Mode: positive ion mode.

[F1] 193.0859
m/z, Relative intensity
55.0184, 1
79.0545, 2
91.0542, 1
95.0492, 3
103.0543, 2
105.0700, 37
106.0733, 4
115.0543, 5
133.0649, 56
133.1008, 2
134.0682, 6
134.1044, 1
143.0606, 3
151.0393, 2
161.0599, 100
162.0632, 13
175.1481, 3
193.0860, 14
Ion formula C11H13O3+; adduct and structure open. Likely class: Phenols. RT = 2.5 min.
Assigned peaks: m/z 105.0700 C8H9+ (loss of C3H4O3); m/z 115.0543 C9H7+ (loss of C2H6O3); m/z 133.0649 C9H9O+ (loss of C2H4O2); m/z 161.0599 C10H9O2+ (loss of CH4O); m/z 193.0860 C11H13O3+ precursor

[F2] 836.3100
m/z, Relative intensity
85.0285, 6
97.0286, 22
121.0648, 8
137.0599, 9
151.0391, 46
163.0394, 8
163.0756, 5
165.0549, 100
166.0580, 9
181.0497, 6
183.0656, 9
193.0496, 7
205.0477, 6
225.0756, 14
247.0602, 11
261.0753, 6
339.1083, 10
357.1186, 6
Not annotated. RT = 2.6 min

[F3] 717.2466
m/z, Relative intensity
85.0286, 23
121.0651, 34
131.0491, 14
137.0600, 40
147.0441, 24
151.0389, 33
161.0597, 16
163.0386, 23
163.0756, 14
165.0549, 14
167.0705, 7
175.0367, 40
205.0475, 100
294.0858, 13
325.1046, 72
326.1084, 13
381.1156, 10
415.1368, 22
Level 4: C27H46N2O18P+. RT = 2.6 min.
Assigned peaks: m/z 85.0286 C4H5O2+; m/z 121.0651 C8H9O+; m/z 131.0491 C9H7O+; m/z 137.0600 C8H9O2+; m/z 147.0441 C9H7O2+; m/z 151.0389 C8H7O3+; m/z 161.0597 C10H9O2+; m/z 163.0386 C9H7O3+; m/z 163.0756 C10H11O2+; m/z 165.0549 C9H9O3+; m/z 167.0705 C9H11O3+; m/z 175.0367 C3H12O6P+; m/z 205.0475 C4H14O7P+

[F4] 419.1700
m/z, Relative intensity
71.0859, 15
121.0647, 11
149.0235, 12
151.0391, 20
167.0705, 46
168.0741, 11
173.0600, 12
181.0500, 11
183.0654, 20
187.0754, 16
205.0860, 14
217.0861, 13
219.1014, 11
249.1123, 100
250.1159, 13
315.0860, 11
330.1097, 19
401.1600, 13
Ion C22H27O8+, likely [M+H]+ of C22H26O8; structure open. RT = 2.6 min.
Chance of each structure for C22H26O8 [M+H]+: syringaresinol, COc1cc(C2OCC3C(c4cc(OC)c(O)c(OC)c4)OCC23)cc(OC)c1O 8%; COc1cc2c(c(OC)c1O)C1c3c(cc(OC)c(O)c3OC)OCC(C2)C1CO 6%; none of these 86%
Assigned peaks: m/z 71.0859 C5H11+; m/z 121.0647 C8H9O+; m/z 149.0235 C8H5O3+; m/z 151.0391 C8H7O3+; m/z 167.0705 C9H11O3+; m/z 173.0600 C11H9O2+; m/z 181.0500 C9H9O4+; m/z 183.0654 C9H11O4+; m/z 187.0754 C12H11O2+; m/z 205.0860 C12H13O3+; m/z 217.0861 C13H13O3+; m/z 219.1014 C13H15O3+; m/z 249.1123 C14H17O4+; m/z 315.0860 C17H15O6+; m/z 330.1097 C18H18O6+•; m/z 401.1600 C22H25O7+ (loss of H2O)

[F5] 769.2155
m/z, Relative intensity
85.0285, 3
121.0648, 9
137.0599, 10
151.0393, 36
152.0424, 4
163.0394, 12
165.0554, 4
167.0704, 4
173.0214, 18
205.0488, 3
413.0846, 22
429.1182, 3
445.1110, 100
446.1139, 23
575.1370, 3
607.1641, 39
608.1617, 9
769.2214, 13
Ion C32H42NaO20+, likely [M+Na]+ of C32H42O20; structure open. Likely class: Tannins. RT = 2.6 min.
Chance of each structure for C32H42O20 [M+Na]+: COC(=O)CC1C(C(=O)OC)=COC(OC2OC(CO)C(O)C(O)C2O)C1=CCOC(=O)c1ccc(OC2OC(CO)C(O)C(O)C2O)c(OC)c1 (in silico) 18%; none of these 82%
Assigned peaks: m/z 121.0648 C8H9O+; m/z 137.0599 C8H9O2+; m/z 151.0393 C8H7O3+; m/z 163.0394 C9H7O3+; m/z 167.0704 C9H11O3+; m/z 173.0214 C8H6NaO3+; m/z 445.1110 C20H22NaO10+; m/z 607.1641 C26H32NaO15+; m/z 769.2214 C32H42NaO20+ precursor

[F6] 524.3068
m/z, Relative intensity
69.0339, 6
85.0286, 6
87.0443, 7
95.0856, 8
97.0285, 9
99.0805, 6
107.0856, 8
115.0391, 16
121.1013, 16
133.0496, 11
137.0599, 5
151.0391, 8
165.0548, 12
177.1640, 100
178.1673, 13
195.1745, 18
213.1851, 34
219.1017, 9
Ion C24H46NO11+, likely [M+NH4]+ of C24H42O11; structure open. RT = 2.6 min.
Assigned peaks: m/z 69.0339 C4H5O+; m/z 85.0286 C4H5O2+; m/z 87.0443 C4H7O2+; m/z 95.0856 C7H11+; m/z 97.0285 C5H5O2+; m/z 99.0805 C6H11O+; m/z 107.0856 C8H11+; m/z 115.0391 C5H7O3+; m/z 121.1013 C9H13+; m/z 133.0496 C5H9O4+; m/z 137.0599 C8H9O2+; m/z 151.0391 C8H7O3+; m/z 165.0548 C9H9O3+; m/z 177.1640 C13H21+; m/z 195.1745 C13H23O+; m/z 213.1851 C13H25O2+; m/z 219.1017 C13H15O3+

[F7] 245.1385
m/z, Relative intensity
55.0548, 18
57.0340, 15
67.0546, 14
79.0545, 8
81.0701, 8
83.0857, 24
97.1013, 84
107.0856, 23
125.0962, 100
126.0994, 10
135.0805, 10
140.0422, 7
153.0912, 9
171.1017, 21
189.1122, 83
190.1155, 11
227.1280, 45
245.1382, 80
Ion formula C12H21O5+; adduct and structure open. RT = 2.6 min.
Assigned peaks: m/z 55.0548 C4H7+; m/z 57.0340 C3H5O+; m/z 67.0546 C5H7+; m/z 79.0545 C6H7+; m/z 81.0701 C6H9+; m/z 83.0857 C6H11+; m/z 97.1013 C7H13+; m/z 107.0856 C8H11+; m/z 125.0962 C8H13O+; m/z 135.0805 C9H11O+; m/z 153.0912 C9H13O2+ (loss of C3H8O3); m/z 171.1017 C9H15O3+ (loss of C3H6O2); m/z 189.1122 C9H17O4+ (loss of C3H4O); m/z 227.1280 C12H19O4+ (loss of H2O); m/z 245.1382 C12H21O5+ precursor

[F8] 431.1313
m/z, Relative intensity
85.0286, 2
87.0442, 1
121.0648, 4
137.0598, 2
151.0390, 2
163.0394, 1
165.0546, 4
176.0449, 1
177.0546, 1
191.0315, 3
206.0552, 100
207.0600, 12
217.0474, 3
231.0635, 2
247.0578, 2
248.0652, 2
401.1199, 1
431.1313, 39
Ion C20H24NaO9+, likely [M+Na]+ of C20H24O9; structure open. RT = 2.6 min.
Chance of each structure for C20H24O9 [M+Na]+: COc1cc(C(=O)C(CO)Oc2c(OC)cc(CO)cc2OC)cc(OC)c1O (in silico) 14%; none of these 86%
Assigned peaks: m/z 121.0648 C8H9O+; m/z 206.0552 C9H11NaO4+•; m/z 431.1313 C20H24NaO9+ precursor

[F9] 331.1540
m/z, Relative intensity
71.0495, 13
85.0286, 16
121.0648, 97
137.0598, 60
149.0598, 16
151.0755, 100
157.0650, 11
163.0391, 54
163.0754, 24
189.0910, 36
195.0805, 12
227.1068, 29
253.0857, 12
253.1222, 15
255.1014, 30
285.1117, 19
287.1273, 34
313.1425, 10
Ion formula C19H23O5+; adduct and structure open. RT = 2.7 min.
Assigned peaks: m/z 71.0495 C4H7O+; m/z 85.0286 C4H5O2+; m/z 121.0648 C8H9O+; m/z 137.0598 C8H9O2+; m/z 149.0598 C9H9O2+; m/z 151.0755 C9H11O2+; m/z 157.0650 C11H9O+; m/z 163.0391 C9H7O3+; m/z 163.0754 C10H11O2+; m/z 189.0910 C12H13O2+; m/z 195.0805 C14H11O+; m/z 227.1068 C15H15O2+; m/z 253.0857 C16H13O3+ (loss of C3H10O2); m/z 253.1222 C17H17O2+ (loss of C2H6O3); m/z 255.1014 C16H15O3+ (loss of C3H8O2); m/z 285.1117 C17H17O4+ (loss of C2H6O); m/z 287.1273 C17H19O4+ (loss of C2H4O); m/z 313.1425 C19H21O4+ (loss of H2O)

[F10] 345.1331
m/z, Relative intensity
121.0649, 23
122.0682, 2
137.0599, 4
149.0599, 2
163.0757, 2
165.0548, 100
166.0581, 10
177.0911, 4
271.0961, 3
Ion formula C19H21O6+; adduct and structure open. RT = 2.7 min.
Assigned peaks: m/z 121.0649 C8H9O+; m/z 165.0548 C9H9O3+

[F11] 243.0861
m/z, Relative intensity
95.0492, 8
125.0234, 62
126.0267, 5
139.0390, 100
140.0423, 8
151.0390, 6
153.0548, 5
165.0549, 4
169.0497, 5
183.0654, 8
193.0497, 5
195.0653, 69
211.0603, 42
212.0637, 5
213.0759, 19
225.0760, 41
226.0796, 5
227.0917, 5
Ion C11H15O6+, likely [M+H]+ of C11H14O6; structure open. RT = 2.7 min.
Chance of each structure for C11H14O6 [M+H]+: Elenolic acid, COC(=O)C1=COC(C)C(C=O)C1CC(=O)O 8%; COC(=O)C1=COC(O)C2C(C)OC(=O)CC12 8%; none of these 84%
Assigned peaks: m/z 95.0492 C6H7O+; m/z 125.0234 C6H5O3+; m/z 139.0390 C7H7O3+; m/z 151.0390 C8H7O3+ (loss of C3H8O3); m/z 153.0548 C8H9O3+ (loss of C3H6O3); m/z 165.0549 C9H9O3+ (loss of C2H6O3); m/z 169.0497 C8H9O4+ (loss of C3H6O2); m/z 183.0654 C9H11O4+ (loss of C2H4O2); m/z 193.0497 C10H9O4+ (loss of CH6O2); m/z 195.0653 C10H11O4+ (loss of CH4O2); m/z 211.0603 C10H11O5+ (loss of CH4O); m/z 213.0759 C10H13O5+ (loss of CH2O); m/z 225.0760 C11H13O5+ (loss of H2O)

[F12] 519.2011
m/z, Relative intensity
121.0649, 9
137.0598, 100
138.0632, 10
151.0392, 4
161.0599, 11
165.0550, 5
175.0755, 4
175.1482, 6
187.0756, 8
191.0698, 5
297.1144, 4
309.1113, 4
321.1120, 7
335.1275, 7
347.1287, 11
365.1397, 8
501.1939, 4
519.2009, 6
Ion formula C30H31O8+; adduct and structure open. RT = 2.7 min.
Assigned peaks: m/z 121.0649 C8H9O+; m/z 137.0598 C8H9O2+; m/z 161.0599 C10H9O2+; m/z 165.0550 C9H9O3+; m/z 175.1482 C13H19+; m/z 187.0756 C12H11O2+; m/z 191.0698 C11H11O3+; m/z 309.1113 C19H17O4+; m/z 321.1120 C20H17O4+; m/z 335.1275 C21H19O4+; m/z 347.1287 C22H19O4+; m/z 365.1397 C22H21O5+; m/z 501.1939 C30H29O7+ (loss of H2O); m/z 519.2009 C30H31O8+ precursor

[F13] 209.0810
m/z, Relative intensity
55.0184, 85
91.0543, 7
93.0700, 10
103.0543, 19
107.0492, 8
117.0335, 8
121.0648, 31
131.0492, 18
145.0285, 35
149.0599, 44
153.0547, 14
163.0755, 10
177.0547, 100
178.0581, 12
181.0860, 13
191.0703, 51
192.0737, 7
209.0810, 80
C11H12O4, seen as [M+H]+. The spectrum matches Sinapaldehyde, O(C)c1cc(C=CC=O)cc(OC)c1O (MSI level 2). RT = 2.7 min.
Assigned peaks: m/z 55.0184 C3H3O+; m/z 91.0543 C7H7+ benzyl/tropylium; m/z 93.0700 C7H9+; m/z 103.0543 C8H7+; m/z 107.0492 C7H7O+; m/z 117.0335 C8H5O+ (loss of C3H8O3); m/z 121.0648 C8H9O+ (loss of C3H4O3); m/z 131.0492 C9H7O+ (loss of C2H6O3); m/z 145.0285 C9H5O2+ (loss of C2H8O2); m/z 149.0599 C9H9O2+ (loss of C2H4O2); m/z 153.0547 C8H9O3+ (loss of C3H4O); m/z 177.0547 C10H9O3+ feruloyl acylium; m/z 191.0703 C11H11O3+ (loss of H2O); m/z 209.0810 C11H13O4+ precursor

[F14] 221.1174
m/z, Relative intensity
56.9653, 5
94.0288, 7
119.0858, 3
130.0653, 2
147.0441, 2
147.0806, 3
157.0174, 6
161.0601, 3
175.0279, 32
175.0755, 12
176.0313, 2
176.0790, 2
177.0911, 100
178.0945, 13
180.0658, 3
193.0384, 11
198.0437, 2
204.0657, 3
Ion formula C13H17O3+; adduct and structure open. RT = 2.7 min.
Assigned peaks: m/z 175.0755 C11H11O2+ (loss of C2H6O); m/z 177.0911 C11H13O2+ (loss of C2H4O)

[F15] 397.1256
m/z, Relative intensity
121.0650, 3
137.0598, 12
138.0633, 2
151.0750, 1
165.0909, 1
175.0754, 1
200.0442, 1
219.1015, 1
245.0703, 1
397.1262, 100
Ion C20H22NaO7+, likely [M+Na]+ of C20H22O7; structure open. RT = 2.7 min.
Assigned peaks: m/z 121.0650 C8H9O+; m/z 137.0598 C8H9O2+; m/z 151.0750 C9H11O2+; m/z 165.0909 C10H13O2+; m/z 175.0754 C11H11O2+; m/z 219.1015 C13H15O3+; m/z 397.1262 C20H22NaO7+ precursor

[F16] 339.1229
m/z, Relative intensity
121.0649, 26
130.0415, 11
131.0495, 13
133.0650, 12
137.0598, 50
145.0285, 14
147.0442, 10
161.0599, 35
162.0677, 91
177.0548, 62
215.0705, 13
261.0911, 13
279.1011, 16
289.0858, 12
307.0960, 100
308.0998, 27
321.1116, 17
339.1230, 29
Ion formula C20H19O5+; adduct and structure open. RT = 2.7 min.
Assigned peaks: m/z 121.0649 C8H9O+; m/z 130.0415 C9H6O+•; m/z 131.0495 C9H7O+; m/z 133.0650 C9H9O+; m/z 137.0598 C8H9O2+; m/z 145.0285 C9H5O2+; m/z 147.0442 C9H7O2+; m/z 161.0599 C10H9O2+; m/z 162.0677 C10H10O2+•; m/z 177.0548 C10H9O3+; m/z 215.0705 C13H11O3+; m/z 261.0911 C18H13O2+ (loss of C2H6O3); m/z 279.1011 C18H15O3+ (loss of C2H4O2); m/z 289.0858 C19H13O3+ (loss of CH6O2); m/z 307.0960 C19H15O4+ (loss of CH4O); m/z 321.1116 C20H17O4+ (loss of H2O); m/z 339.1230 C20H19O5+ precursor

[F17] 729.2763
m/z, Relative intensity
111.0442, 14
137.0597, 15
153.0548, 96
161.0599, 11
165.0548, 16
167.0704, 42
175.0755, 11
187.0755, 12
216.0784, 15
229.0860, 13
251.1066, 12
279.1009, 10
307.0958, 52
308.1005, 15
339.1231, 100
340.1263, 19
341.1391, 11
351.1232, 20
Ion formula C37H45O15+; adduct and structure open. RT = 2.8 min.
Assigned peaks: m/z 111.0442 C6H7O2+; m/z 137.0597 C8H9O2+; m/z 153.0548 C8H9O3+; m/z 161.0599 C10H9O2+; m/z 165.0548 C9H9O3+; m/z 167.0704 C9H11O3+; m/z 175.0755 C11H11O2+; m/z 187.0755 C12H11O2+; m/z 216.0784 C13H12O3+•; m/z 229.0860 C14H13O3+; m/z 251.1066 C17H15O2+; m/z 279.1009 C18H15O3+; m/z 307.0958 C19H15O4+; m/z 339.1231 C20H19O5+; m/z 341.1391 C20H21O5+; m/z 351.1232 C21H19O5+

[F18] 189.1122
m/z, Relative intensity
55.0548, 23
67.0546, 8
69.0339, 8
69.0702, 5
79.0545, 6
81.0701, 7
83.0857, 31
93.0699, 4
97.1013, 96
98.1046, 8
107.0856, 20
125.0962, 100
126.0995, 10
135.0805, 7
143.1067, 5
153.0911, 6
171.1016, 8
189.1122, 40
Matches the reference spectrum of Azelaic acid. Formula C9H16O4, ion [M+H]+, structure O=C(O)CCCCCCCC(=O)O. Shorthand FA 9:1;O2. No standard was run, so an isomer is possible. Compound class: Fatty Acyls. RT = 2.8 min.
Assigned peaks: m/z 55.0548 C4H7+; m/z 67.0546 C5H7+; m/z 69.0339 C4H5O+; m/z 69.0702 C5H9+; m/z 79.0545 C6H7+; m/z 81.0701 C6H9+; m/z 83.0857 C6H11+; m/z 93.0699 C7H9+ (loss of C2H8O4); m/z 97.1013 C7H13+ (loss of C2H4O4); m/z 107.0856 C8H11+ (loss of CH6O4); m/z 125.0962 C8H13O+ (loss of CH2O2 + H2O); m/z 135.0805 C9H11O+ (loss of 3 H2O); m/z 143.1067 C8H15O2+ (loss of CH2O2); m/z 153.0911 C9H13O2+ (loss of 2 H2O); m/z 171.1016 C9H15O3+ (loss of H2O); m/z 189.1122 C9H17O4+ precursor

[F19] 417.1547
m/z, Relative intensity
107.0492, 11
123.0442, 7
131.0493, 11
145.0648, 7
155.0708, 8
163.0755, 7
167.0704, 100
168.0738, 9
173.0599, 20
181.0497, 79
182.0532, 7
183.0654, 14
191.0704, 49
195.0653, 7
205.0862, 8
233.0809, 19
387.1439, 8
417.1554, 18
Ion formula C22H25O8+; adduct and structure open. RT = 2.8 min.
Assigned peaks: m/z 107.0492 C7H7O+; m/z 123.0442 C7H7O2+; m/z 131.0493 C9H7O+; m/z 145.0648 C10H9O+; m/z 155.0708 C8H11O3+; m/z 163.0755 C10H11O2+; m/z 167.0704 C9H11O3+; m/z 173.0599 C11H9O2+; m/z 181.0497 C9H9O4+; m/z 183.0654 C9H11O4+; m/z 191.0704 C11H11O3+; m/z 195.0653 C10H11O4+; m/z 205.0862 C12H13O3+; m/z 233.0809 C13H13O4+; m/z 387.1439 C21H23O7+ (loss of CH2O); m/z 417.1554 C22H25O8+ precursor

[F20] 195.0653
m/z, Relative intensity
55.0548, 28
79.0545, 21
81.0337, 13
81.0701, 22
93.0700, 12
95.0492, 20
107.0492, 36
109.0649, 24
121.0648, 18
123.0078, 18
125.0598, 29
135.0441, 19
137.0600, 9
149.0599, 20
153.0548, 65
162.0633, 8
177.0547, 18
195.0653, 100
Ion formula C10H11O4+; adduct and structure open. RT = 2.8 min.
Assigned peaks: m/z 55.0548 C4H7+; m/z 79.0545 C6H7+; m/z 81.0337 C5H5O+; m/z 81.0701 C6H9+; m/z 93.0700 C7H9+; m/z 95.0492 C6H7O+; m/z 107.0492 C7H7O+ (loss of C3H4O3); m/z 109.0649 C7H9O+ (loss of C3H2O3); m/z 121.0648 C8H9O+ (loss of C2H2O3); m/z 125.0598 C7H9O2+ (loss of C3H2O2); m/z 135.0441 C8H7O2+ (loss of C2H4O2); m/z 137.0600 C8H9O2+ (loss of C2H2O2); m/z 149.0599 C9H9O2+ (loss of CH2O2); m/z 153.0548 C8H9O3+ (loss of C2H2O); m/z 177.0547 C10H9O3+ (loss of H2O); m/z 195.0653 C10H11O4+ precursor

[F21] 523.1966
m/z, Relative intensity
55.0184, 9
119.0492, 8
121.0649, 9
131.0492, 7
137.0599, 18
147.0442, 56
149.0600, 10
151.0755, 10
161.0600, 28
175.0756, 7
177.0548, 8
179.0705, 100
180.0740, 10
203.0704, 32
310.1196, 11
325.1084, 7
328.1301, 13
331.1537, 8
Ion formula C29H31O9+; adduct and structure open. RT = 2.8 min.
Assigned peaks: m/z 55.0184 C3H3O+; m/z 119.0492 C8H7O+; m/z 121.0649 C8H9O+; m/z 131.0492 C9H7O+; m/z 137.0599 C8H9O2+; m/z 147.0442 C9H7O2+; m/z 149.0600 C9H9O2+; m/z 151.0755 C9H11O2+; m/z 161.0600 C10H9O2+; m/z 175.0756 C11H11O2+; m/z 177.0548 C10H9O3+; m/z 179.0705 C10H11O3+; m/z 203.0704 C12H11O3+; m/z 310.1196 C19H18O4+•; m/z 325.1084 C19H17O5+; m/z 328.1301 C19H20O5+•; m/z 331.1537 C19H23O5+

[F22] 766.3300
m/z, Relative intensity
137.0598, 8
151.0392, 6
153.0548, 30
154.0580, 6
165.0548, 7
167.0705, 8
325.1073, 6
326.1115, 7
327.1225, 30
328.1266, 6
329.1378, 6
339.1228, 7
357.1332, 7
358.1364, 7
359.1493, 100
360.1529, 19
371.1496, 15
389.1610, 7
Ion C37H52NO16+, likely [M+NH4]+ of C37H48O16; structure open. Likely class: 2-arylbenzofuran flavonoids. RT = 2.8 min.
Assigned peaks: m/z 137.0598 C8H9O2+; m/z 151.0392 C8H7O3+; m/z 153.0548 C8H9O3+; m/z 165.0548 C9H9O3+; m/z 167.0705 C9H11O3+; m/z 325.1073 C19H17O5+; m/z 327.1225 C19H19O5+; m/z 329.1378 C19H21O5+; m/z 339.1228 C20H19O5+; m/z 357.1332 C20H21O6+; m/z 358.1364 C12H24NO11+; m/z 359.1493 C20H23O6+; m/z 371.1496 C21H23O6+; m/z 389.1610 C21H25O7+

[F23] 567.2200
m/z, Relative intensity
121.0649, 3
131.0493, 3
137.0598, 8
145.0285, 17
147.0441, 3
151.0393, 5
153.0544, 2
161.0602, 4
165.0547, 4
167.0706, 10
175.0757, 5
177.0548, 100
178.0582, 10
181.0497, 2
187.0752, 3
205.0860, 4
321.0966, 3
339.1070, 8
Best formula C31H34O10 as [M+H]+; not identified further. RT = 2.8 min.
Assigned peaks: m/z 137.0598 C8H9O2+; m/z 145.0285 C9H5O2+; m/z 151.0393 C8H7O3+; m/z 165.0547 C9H9O3+; m/z 167.0706 C9H11O3+; m/z 175.0757 C11H11O2+; m/z 177.0548 C10H9O3+; m/z 205.0860 C12H13O3+; m/z 339.1070 C16H19O8+

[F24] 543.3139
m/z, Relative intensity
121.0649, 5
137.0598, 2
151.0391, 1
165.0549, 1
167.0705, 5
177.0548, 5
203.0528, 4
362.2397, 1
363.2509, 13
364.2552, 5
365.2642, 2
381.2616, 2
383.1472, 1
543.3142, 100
Ion C26H48NaO10+, likely [M+Na]+ of C26H48O10; structure open. RT = 2.8 min.
Assigned peaks: m/z 121.0649 C8H9O+; m/z 137.0598 C8H9O2+; m/z 151.0391 C8H7O3+; m/z 165.0549 C9H9O3+; m/z 167.0705 C9H11O3+; m/z 177.0548 C10H9O3+; m/z 203.0528 C6H12NaO6+; m/z 363.2509 C20H36NaO4+; m/z 381.2616 C20H38NaO5+; m/z 543.3142 C26H48NaO10+ precursor

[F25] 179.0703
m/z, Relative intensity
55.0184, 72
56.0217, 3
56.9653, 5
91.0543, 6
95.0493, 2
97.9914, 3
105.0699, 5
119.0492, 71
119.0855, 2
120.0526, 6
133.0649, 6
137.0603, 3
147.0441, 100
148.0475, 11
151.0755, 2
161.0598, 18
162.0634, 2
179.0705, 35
Coniferyl aldehyde, C10H10O3, [M+H]+, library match (level 2). SMILES c1cc(C=CC=O)cc(OC)c1O. Compound class: Phenols. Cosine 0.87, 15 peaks. Co-elutes with F21, which gives this ion as a fragment: possibly formed in the source. RT = 2.8 min.
Assigned peaks: m/z 55.0184 C3H3O+; m/z 91.0543 C7H7+ benzyl/tropylium; m/z 95.0493 C6H7O+ (loss of C4H4O2); m/z 105.0699 C8H9+ (loss of C2H2O3); m/z 119.0492 C8H7O+ (loss of C2H4O2); m/z 133.0649 C9H9O+ (loss of CH2O2); m/z 137.0603 C8H9O2+ (loss of C2H2O); m/z 147.0441 C9H7O2+ coumaroyl acylium; m/z 151.0755 C9H11O2+ (loss of CO); m/z 161.0598 C10H9O2+ (loss of H2O); m/z 179.0705 C10H11O3+ precursor

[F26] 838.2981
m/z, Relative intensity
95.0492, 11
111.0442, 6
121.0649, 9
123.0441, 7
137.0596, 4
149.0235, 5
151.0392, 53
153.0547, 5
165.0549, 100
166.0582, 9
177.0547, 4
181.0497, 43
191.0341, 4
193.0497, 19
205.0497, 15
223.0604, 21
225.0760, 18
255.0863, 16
Ion C35H52NO22+, likely [M+NH4]+ of C35H48O22; structure open. RT = 2.8 min.
Assigned peaks: m/z 95.0492 C6H7O+; m/z 111.0442 C6H7O2+; m/z 121.0649 C8H9O+; m/z 123.0441 C7H7O2+; m/z 149.0235 C8H5O3+; m/z 151.0392 C8H7O3+; m/z 153.0547 C8H9O3+; m/z 165.0549 C9H9O3+; m/z 177.0547 C10H9O3+; m/z 181.0497 C9H9O4+; m/z 191.0341 C10H7O4+; m/z 193.0497 C10H9O4+; m/z 205.0497 C11H9O4+; m/z 223.0604 C11H11O5+; m/z 225.0760 C11H13O5+; m/z 255.0863 C12H15O6+

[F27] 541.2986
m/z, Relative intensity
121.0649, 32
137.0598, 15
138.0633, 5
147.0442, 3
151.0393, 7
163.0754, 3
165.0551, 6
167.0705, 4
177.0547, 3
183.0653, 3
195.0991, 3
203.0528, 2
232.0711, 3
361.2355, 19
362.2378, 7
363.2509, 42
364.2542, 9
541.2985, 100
No annotation. RT = 2.9 min

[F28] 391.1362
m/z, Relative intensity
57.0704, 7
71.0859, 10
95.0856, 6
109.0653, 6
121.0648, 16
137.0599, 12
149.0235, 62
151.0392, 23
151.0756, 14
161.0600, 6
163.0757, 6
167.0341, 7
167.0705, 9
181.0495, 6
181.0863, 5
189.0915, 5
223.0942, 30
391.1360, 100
Ion C18H24NaO8+, likely [M+Na]+ of C18H24O8; structure open. RT = 2.9 min.
Assigned peaks: m/z 57.0704 C4H9+; m/z 71.0859 C5H11+; m/z 95.0856 C7H11+; m/z 109.0653 C7H9O+; m/z 121.0648 C8H9O+; m/z 137.0599 C8H9O2+; m/z 149.0235 C8H5O3+; m/z 151.0392 C8H7O3+; m/z 151.0756 C9H11O2+; m/z 161.0600 C10H9O2+; m/z 163.0757 C10H11O2+; m/z 167.0341 C8H7O4+; m/z 167.0705 C9H11O3+; m/z 181.0495 C9H9O4+; m/z 181.0863 C10H13O3+; m/z 189.0915 C12H13O2+; m/z 223.0942 C10H16NaO4+; m/z 391.1360 C18H24NaO8+ precursor

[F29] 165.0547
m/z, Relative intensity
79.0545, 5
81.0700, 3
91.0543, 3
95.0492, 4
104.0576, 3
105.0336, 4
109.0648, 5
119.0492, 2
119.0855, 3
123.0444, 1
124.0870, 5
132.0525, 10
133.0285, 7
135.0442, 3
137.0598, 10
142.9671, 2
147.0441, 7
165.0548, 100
Ion formula C9H9O3+; adduct and structure open. RT = 2.9 min.
Assigned peaks: m/z 79.0545 C6H7+ (loss of C3H2O3); m/z 81.0700 C6H9+ (loss of C3O3); m/z 91.0543 C7H7+ (loss of C2H2O3); m/z 95.0492 C6H7O+ (loss of C3H2O2); m/z 105.0336 C7H5O+ (loss of C2H4O2); m/z 109.0648 C7H9O+ (loss of C2O2); m/z 119.0492 C8H7O+ (loss of CH2O2); m/z 123.0444 C7H7O2+ (loss of C2H2O); m/z 133.0285 C8H5O2+ (loss of CH4O); m/z 135.0442 C8H7O2+ (loss of CH2O); m/z 137.0598 C8H9O2+ (loss of CO); m/z 147.0441 C9H7O2+ (loss of H2O); m/z 165.0548 C9H9O3+ precursor

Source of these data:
Acquired on: Q Exactive
Material: bedding
Run type: medium control
Data set: ONR RatStudy
Repository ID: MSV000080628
